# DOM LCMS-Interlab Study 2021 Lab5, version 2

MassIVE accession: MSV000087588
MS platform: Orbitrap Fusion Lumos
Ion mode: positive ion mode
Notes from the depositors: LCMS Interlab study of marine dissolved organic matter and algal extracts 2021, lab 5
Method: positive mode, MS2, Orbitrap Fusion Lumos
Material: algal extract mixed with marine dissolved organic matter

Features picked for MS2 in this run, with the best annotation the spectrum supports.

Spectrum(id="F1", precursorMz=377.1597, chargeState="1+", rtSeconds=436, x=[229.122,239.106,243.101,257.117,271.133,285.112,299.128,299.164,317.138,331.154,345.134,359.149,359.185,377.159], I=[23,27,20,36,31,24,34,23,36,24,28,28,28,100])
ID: Assigned ions: 359.149 C20H23O6+, 317.138 C18H21O5+, 299.128 C18H19O4+, 271.133 C17H19O3+, 257.117 C16H17O3+, 239.106 C16H15O2+. Composition C20H25O7+; not identified further.

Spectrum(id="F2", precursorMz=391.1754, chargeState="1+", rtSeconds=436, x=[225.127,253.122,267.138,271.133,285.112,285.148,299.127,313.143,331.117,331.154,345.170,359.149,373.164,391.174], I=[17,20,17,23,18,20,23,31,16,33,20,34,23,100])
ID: Peaks explained: 373.164 C21H25O6+, 359.149 C20H23O6+, 331.154 C19H23O5+, 313.143 C19H21O4+. Composition C21H27O7+; not identified further.

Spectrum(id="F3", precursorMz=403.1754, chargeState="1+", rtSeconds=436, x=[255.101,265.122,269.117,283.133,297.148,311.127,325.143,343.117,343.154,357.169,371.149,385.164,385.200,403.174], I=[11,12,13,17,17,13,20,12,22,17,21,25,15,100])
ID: Assigned ions: 385.164 C22H25O6+, 343.154 C20H23O5+. C22H27O7+; most likely C22H26O7 as [M+H]+. No structure assigned.

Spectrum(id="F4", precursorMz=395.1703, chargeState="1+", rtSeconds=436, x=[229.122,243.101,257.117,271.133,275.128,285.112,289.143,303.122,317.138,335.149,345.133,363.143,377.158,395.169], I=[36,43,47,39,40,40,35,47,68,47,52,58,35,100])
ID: Fragment formulas: 363.143 C19H23O7+, 317.138 C18H21O5+. Composition C20H27O8+; not identified further.

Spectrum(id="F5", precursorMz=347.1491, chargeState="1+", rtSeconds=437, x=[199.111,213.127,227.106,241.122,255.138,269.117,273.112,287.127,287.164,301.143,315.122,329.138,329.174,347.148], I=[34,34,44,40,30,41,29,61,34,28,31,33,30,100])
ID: Main product ions: 287.127 C17H19O4+, 269.117 C17H17O3+, 241.122 C16H17O2+, 227.106 C15H15O2+. Composition C19H23O6+; not identified further.

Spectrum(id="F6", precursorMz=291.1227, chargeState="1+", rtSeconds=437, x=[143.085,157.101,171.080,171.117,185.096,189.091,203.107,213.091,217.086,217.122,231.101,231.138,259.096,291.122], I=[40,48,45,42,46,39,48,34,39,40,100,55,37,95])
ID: Peaks explained: 231.101 C14H15O3+, 203.107 C13H15O2+, 185.096 C13H13O+, 171.117 C13H15+, 171.080 C12H11O+, 157.101 C12H13+. Composition C16H19O5+; not identified further.

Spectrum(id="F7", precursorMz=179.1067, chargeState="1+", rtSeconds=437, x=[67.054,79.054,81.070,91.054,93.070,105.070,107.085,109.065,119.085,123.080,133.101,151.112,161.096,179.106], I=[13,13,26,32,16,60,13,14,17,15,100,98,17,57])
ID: Assigned ions: 151.112 C10H15O+, 133.101 C10H13+, 105.070 C8H9+, 91.054 C7H7+. Composition C11H15O2+; not identified further.

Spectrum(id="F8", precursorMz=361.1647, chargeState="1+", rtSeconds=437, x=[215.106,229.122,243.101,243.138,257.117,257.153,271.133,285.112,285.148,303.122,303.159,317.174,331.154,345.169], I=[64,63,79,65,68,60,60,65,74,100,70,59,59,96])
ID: Main product ions: 303.159 C18H23O4+, 303.122 C17H19O5+, 285.148 C18H21O3+, 243.101 C15H15O3+. Composition C20H25O6+; not identified further.
